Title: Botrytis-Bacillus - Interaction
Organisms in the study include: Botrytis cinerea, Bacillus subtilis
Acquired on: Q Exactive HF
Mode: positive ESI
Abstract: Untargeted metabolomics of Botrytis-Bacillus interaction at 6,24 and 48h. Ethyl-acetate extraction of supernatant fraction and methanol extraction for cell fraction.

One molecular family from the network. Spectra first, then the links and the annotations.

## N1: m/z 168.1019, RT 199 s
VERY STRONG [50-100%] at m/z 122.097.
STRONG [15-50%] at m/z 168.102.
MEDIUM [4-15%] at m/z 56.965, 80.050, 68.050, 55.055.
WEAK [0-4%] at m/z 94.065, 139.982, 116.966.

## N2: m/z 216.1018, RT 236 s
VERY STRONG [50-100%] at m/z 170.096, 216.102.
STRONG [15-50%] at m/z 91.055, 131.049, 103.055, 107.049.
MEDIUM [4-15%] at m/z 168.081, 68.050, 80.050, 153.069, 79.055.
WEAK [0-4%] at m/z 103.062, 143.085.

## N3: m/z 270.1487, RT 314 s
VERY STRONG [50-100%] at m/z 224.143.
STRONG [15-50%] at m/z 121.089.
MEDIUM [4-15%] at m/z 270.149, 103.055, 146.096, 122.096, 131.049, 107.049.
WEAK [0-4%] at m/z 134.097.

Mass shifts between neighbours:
N3 = N2 +C4H6 (54.047)
N2 = N1 +C4 (48.000)

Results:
N2: [M+H]+ of 3-phenyl-2-pyrrolylpropanoic acid (C13H13NO2); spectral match. O=C(O)C(Cc1ccccc1)n1cccc1
N3: C17H20NO2+; most likely C17H19NO2 as [M+H]+. No structure assigned.
N1: The ion is C9H14NO2+. May be an in-source fragment. Estimated probability 1.00.
